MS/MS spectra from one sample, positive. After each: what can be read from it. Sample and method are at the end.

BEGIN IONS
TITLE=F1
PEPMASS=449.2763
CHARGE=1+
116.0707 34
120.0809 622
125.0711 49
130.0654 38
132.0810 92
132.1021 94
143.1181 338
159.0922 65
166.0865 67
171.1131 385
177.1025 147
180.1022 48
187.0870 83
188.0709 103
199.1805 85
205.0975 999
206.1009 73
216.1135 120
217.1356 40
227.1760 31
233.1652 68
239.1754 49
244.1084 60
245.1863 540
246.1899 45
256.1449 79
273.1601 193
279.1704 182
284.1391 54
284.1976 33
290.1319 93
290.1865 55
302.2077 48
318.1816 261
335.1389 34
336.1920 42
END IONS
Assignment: Likely formula C23H36N4O5 ([M+H]+, ion C23H37N4O5+). Class: Polypeptides. Eluted at 216 s.
Assigned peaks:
- 336.1920: C17H26N3O4+
- 318.1816: C17H24N3O3+
- 302.2077: C14H28N3O4+
- 290.1865: C16H24N3O2+
- 279.1704: C15H23N2O3+
- 273.1601: C16H21N2O2+
- 256.1449: C15H18N3O+
- 245.1863: C12H25N2O3+
- 244.1084: C13H14N3O2+
- 239.1754: C13H23N2O2+
- 233.1652: C14H21N2O+
- 216.1135: C12H14N3O+
- 205.0975: C11H13N2O2+
- 199.1805: C11H23N2O+
- 188.0709: C11H10NO2+
- 187.0870: C11H11N2O+
- 180.1022: C10H14NO2+
- 177.1025: C10H13N2O+
- 171.1131: C8H15N2O2+
- 166.0865: C9H12NO2+
- 159.0922: C10H11N2+
- 143.1181: C7H15N2O+
- 132.1021: C6H14NO2+
- 132.0810: C9H10N+
- 125.0711: C6H9N2O+
- 120.0809: C8H10N+

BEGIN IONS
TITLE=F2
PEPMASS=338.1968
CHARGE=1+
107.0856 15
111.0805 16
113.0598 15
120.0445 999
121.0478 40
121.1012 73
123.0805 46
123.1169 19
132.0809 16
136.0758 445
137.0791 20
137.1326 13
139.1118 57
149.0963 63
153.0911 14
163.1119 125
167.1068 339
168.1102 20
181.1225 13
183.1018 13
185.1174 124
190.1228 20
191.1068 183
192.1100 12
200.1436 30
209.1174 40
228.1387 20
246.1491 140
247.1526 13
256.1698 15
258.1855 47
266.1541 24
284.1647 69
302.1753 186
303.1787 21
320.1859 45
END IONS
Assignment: C18H27NO5, seen as [M+H]+. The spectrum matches 9-(4-Aminophenyl)-3,7-dihydroxy-2,4,6-trimethyl-9-oxo-nonanoic acid, CC(CC(C)C(O)C(C)C(=O)O)C(O)CC(=O)c1ccc(N)cc1 (MSI level 2). (Organooxygen compounds). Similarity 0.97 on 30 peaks. Eluted at 218 s.
Assigned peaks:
- 320.1859: C18H26NO4+ loss of H2O
- 302.1753: C18H24NO3+ loss of 2 H2O
- 284.1647: C18H22NO2+ loss of 3 H2O
- 266.1541: C18H20NO+ loss of H8O4
- 258.1855: C17H24NO+ loss of CH4O4
- 256.1698: C17H22NO+ loss of CH6O4
- 246.1491: C15H20NO2+ loss of C3H8O3
- 228.1387: C15H18NO+
- 209.1174: C12H17O3+
- 200.1436: C14H18N+
- 191.1068: C12H15O2+
- 190.1228: C12H16NO+
- 185.1174: C10H17O3+
- 183.1018: C10H15O3+
- 181.1225: C11H17O2+
- 167.1068: C10H15O2+
- 163.1119: C11H15O+
- 153.0911: C9H13O2+
- 149.0963: C10H13O+
- 139.1118: C9H15O+
- 137.1326: C10H17+
- 136.0758: C8H10NO+ from *CC(=O)c1ccc(N)cc1
- 132.0809: C9H10N+
- 123.1169: C9H15+
- 123.0805: C8H11O+
- 121.1012: C9H13+
- 120.0445: C7H6NO+ from *C(=O)c1ccc(N)cc1
- 113.0598: C6H9O2+
- 111.0805: C7H11O+
- 107.0856: C8H11+

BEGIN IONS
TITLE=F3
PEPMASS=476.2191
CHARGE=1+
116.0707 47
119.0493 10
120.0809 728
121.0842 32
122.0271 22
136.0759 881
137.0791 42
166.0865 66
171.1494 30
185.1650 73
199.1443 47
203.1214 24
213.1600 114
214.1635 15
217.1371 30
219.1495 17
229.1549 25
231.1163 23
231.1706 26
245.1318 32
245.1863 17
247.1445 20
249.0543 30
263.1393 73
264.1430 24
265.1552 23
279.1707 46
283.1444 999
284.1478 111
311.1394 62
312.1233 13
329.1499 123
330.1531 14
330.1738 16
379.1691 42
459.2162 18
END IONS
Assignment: Likely formula C27H29N3O5 ([M+H]+, ion C27H30N3O5+). Eluted at 213 s.
Candidates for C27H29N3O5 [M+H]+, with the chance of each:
- 0.49 Phe-Tyr-Phe, NC(Cc1ccccc1)C(=O)NC(Cc1ccc(O)cc1)C(=O)NC(Cc1ccccc1)C(=O)O
- 0.13 Tyr-Phe-Phe, NC(Cc1ccc(O)cc1)C(=O)NC(Cc1ccccc1)C(=O)NC(Cc1ccccc1)C(=O)O
- 0.11 Phe-Phe-Tyr, NC(Cc1ccccc1)C(=O)NC(Cc1ccccc1)C(=O)NC(Cc1ccc(O)cc1)C(=O)O
- 0.27 something else
Assigned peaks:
- 329.1499: C18H21N2O4+
- 311.1394: C18H19N2O3+
- 283.1444: C17H19N2O2+
- 279.1707: C15H23N2O3+
- 263.1393: C14H19N2O3+
- 213.1600: C11H21N2O2+
- 199.1443: C10H19N2O2+
- 185.1650: C10H21N2O+
- 166.0865: C9H12NO2+
- 136.0759: C8H10NO+
- 120.0809: C8H10N+
- 116.0707: C5H10NO2+

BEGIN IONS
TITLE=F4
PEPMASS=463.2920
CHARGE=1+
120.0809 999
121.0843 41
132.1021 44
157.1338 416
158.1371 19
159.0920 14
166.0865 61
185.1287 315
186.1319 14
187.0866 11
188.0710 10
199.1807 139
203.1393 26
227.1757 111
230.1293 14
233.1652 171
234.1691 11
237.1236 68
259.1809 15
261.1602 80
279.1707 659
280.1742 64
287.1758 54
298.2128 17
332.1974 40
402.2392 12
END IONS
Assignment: Likely formula C24H38N4O5 ([M+H]+, ion C24H39N4O5+). Class: Polypeptides. Eluted at 214 s.
Assigned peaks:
- 332.1974: C18H26N3O3+
- 287.1758: C17H23N2O2+
- 279.1707: C15H23N2O3+
- 261.1602: C15H21N2O2+
- 237.1236: C12H17N2O3+
- 233.1652: C14H21N2O+
- 227.1757: C12H23N2O2+
- 199.1807: C11H23N2O+
- 185.1287: C9H17N2O2+
- 166.0865: C9H12NO2+
- 157.1338: C8H17N2O+
- 132.1021: C6H14NO2+
- 120.0809: C8H10N+

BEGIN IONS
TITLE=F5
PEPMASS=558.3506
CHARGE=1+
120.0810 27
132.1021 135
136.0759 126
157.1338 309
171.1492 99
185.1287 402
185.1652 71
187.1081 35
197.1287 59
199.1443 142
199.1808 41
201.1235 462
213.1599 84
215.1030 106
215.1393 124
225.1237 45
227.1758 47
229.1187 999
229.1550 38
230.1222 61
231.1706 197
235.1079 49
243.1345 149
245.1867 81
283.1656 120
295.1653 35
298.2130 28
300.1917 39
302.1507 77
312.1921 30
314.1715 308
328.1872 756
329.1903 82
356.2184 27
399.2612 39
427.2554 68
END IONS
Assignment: Likely formula C26H47N5O8 ([M+H]+, ion C26H48N5O8+). Eluted at 214 s.
Assigned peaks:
- 427.2554: C20H35N4O6+
- 328.1872: C15H26N3O5+
- 314.1715: C14H24N3O5+
- 302.1507: C16H20N3O3+
- 283.1656: C14H23N2O4+
- 245.1867: C12H25N2O3+
- 243.1345: C11H19N2O4+
- 235.1079: C12H15N2O3+
- 231.1706: C11H23N2O3+
- 229.1187: C10H17N2O4+
- 227.1758: C12H23N2O2+
- 225.1237: C11H17N2O3+
- 215.1393: C10H19N2O3+
- 215.1030: C9H15N2O4+
- 213.1599: C11H21N2O2+
- 201.1235: C9H17N2O3+
- 199.1808: C11H23N2O+
- 199.1443: C10H19N2O2+
- 197.1287: C10H17N2O2+
- 185.1652: C10H21N2O+
- 185.1287: C9H17N2O2+
- 171.1492: C9H19N2O+
- 157.1338: C8H17N2O+
- 136.0759: C8H10NO+
- 132.1021: C6H14NO2+

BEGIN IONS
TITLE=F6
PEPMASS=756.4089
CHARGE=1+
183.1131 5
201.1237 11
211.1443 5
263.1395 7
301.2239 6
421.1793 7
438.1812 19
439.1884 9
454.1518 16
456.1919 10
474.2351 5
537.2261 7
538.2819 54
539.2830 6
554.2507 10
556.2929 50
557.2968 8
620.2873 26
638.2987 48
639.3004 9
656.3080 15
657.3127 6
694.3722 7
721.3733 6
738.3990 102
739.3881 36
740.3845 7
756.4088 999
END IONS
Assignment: Best formula C44H52F3N5O3 as [M+H]+; not identified further. Eluted at 215 s.
Assigned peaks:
- 756.4088: precursor
- 738.3990: C44H51F3N5O2+ loss of H2O
- 721.3733: C44H48F3N4O2+ loss of H2O + NH3
- 694.3722: C42H47F3N5O+ loss of C2H6O2
- 656.3080: C39H41F3N3O3+
- 638.2987: C39H39F3N3O2+
- 620.2873: C39H38F2N2O3+•
- 556.2929: C35H37F3N3+
- 554.2507: C35H34F2NO3+
- 538.2819: C32H36N5O3+
- 454.1518: C28H19F3N3+
- 438.1812: C27H24N3O3+
- 301.2239: C14H29N4O3+
- 263.1395: C14H19N2O3+
- 211.1443: C11H19N2O2+
- 201.1237: C9H17N2O3+
- 183.1131: C9H15N2O2+

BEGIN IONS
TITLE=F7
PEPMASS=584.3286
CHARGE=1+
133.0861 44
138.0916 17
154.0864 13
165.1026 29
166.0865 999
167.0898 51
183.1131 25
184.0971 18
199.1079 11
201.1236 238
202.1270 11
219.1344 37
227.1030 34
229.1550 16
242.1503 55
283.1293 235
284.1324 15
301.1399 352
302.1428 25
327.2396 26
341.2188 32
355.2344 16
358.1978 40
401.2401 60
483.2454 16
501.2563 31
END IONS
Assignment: The ion is C27H46N5O9+. Eluted at 213 s.
Assigned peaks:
- 401.2401: C18H33N4O6+
- 301.1399: C13H21N2O6+
- 283.1293: C13H19N2O5+
- 242.1503: C11H20N3O3+
- 201.1236: C9H17N2O3+
- 166.0865: C9H12NO2+
- 133.0861: C6H13O3+

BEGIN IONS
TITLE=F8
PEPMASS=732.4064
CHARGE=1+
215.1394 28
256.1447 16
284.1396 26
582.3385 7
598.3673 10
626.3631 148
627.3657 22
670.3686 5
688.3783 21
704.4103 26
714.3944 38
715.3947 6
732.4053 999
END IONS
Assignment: Best formula C37H52F3N7O5 as [M+H]+; not identified further. Eluted at 218 s.
Assigned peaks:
- 732.4053: precursor
- 714.3944: C37H51F3N7O4+ loss of H2O
- 704.4103: C36H53F3N7O4+ loss of CO
- 688.3783: C35H49F3N7O4+ loss of C2H4O
- 284.1396: C16H18N3O2+
- 256.1447: C15H18N3O+
- 215.1394: C10H19N2O3+

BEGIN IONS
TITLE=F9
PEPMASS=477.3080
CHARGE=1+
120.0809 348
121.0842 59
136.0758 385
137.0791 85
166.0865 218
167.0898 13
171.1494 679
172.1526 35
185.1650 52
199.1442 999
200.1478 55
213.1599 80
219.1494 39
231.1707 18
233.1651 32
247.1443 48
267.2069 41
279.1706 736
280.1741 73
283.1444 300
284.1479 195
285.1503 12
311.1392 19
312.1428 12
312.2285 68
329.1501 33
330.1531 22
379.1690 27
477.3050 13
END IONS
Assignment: Likely formula C25H40N4O5 ([M+H]+, ion C25H41N4O5+). Class: Polypeptides. Eluted at 215 s.
Assigned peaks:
- 477.3050: precursor
- 312.2285: C16H30N3O3+
- 284.1479: C12H20N4O4+•
- 279.1706: C15H23N2O3+
- 267.2069: C15H27N2O2+
- 247.1443: C14H19N2O2+
- 213.1599: C11H21N2O2+
- 199.1442: C10H19N2O2+
- 185.1650: C10H21N2O+
- 171.1494: C9H19N2O+
- 166.0865: C9H12NO2+
- 136.0758: C8H10NO+
- 120.0809: C8H10N+

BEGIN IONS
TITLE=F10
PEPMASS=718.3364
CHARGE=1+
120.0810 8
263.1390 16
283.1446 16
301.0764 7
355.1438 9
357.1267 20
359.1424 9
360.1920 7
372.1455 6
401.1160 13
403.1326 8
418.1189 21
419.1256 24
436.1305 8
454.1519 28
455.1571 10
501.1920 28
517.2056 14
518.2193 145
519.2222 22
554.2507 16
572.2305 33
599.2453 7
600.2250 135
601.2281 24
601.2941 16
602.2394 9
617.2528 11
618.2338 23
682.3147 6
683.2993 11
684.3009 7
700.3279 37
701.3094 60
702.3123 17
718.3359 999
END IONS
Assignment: Ion C37H45FN7O7+; neutral C37H44FN7O7, RDBE 19; structure open. Eluted at 213 s.
Assigned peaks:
- 718.3359: precursor
- 701.3094: C37H42FN6O7+ loss of NH3
- 700.3279: C37H43FN7O6+ loss of H2O
- 683.2993: C37H40FN6O6+ loss of H2O + NH3
- 682.3147: C37H41FN7O5+ loss of 2 H2O
- 617.2528: C32H34FN6O6+
- 600.2250: C32H31FN5O6+
- 554.2507: C30H32N7O4+
- 501.1920: C30H29O7+
- 360.1920: C19H26N3O4+
- 355.1438: C23H19N2O2+
- 283.1446: C17H19N2O2+
- 263.1390: C14H19N2O3+
- 120.0810: C8H10N+

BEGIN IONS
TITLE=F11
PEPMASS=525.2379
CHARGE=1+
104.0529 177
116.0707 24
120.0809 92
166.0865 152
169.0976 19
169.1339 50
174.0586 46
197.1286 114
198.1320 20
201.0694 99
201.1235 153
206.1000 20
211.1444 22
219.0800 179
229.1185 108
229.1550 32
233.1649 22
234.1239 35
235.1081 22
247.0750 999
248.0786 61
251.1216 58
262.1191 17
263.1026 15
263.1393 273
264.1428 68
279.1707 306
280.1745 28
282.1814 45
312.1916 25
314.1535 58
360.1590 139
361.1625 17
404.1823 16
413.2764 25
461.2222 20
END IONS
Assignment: Likely formula C24H36N4O7S ([M+H]+, ion C24H37N4O7S+). Class: Polypeptides. Eluted at 215 s.
Candidates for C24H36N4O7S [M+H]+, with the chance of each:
- 0.08 CSCCC(N)C(=O)NC(CC(=O)O)C(=O)NC(CC(C)C)C(=O)NC(Cc1ccccc1)C(=O)O (in silico)
- 0.06 CCC(C)C(NC(=O)C(CC(=O)O)NC(=O)C(N)CCSC)C(=O)NC(Cc1ccccc1)C(=O)O (in silico)
- 0.86 something else
Assigned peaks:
- 282.1814: C14H24N3O3+
- 279.1707: C15H23N2O3+
- 263.1393: C14H19N2O3+
- 251.1216: C13H19N2OS+
- 229.1185: C10H17N2O4+
- 201.1235: C9H17N2O3+
- 197.1286: C10H17N2O2+
- 174.0586: C7H12NO2S+
- 169.1339: C9H17N2O+
- 166.0865: C9H12NO2+
- 120.0809: C8H10N+
- 104.0529: C4H10NS+

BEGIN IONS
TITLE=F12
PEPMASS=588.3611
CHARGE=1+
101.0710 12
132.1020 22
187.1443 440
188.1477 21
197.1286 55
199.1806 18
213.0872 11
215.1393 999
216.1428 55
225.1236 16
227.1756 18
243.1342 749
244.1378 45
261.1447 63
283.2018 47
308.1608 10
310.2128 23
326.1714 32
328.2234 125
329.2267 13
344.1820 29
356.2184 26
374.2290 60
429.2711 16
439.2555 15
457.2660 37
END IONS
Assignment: Likely formula C27H49N5O9 ([M+H]+, ion C27H50N5O9+). Eluted at 214 s.
Assigned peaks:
- 374.2290: C17H32N3O6+
- 328.2234: C16H30N3O4+
- 283.2018: C15H27N2O3+
- 261.1447: C11H21N2O5+
- 243.1342: C11H19N2O4+
- 215.1393: C10H19N2O3+
- 197.1286: C10H17N2O2+
- 187.1443: C9H19N2O2+

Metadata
Source: Streptomyces sp.
Acquired on: Q Exactive
Study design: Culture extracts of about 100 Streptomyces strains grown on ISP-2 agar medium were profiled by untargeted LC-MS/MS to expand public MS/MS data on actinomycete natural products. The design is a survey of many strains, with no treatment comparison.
Sample metadata: medium: ISP-2 agar; time: 14 days; method: C18 reversed phase, positive mode DDA, Q Exactive; extract: methanol; material: culture extract
Title: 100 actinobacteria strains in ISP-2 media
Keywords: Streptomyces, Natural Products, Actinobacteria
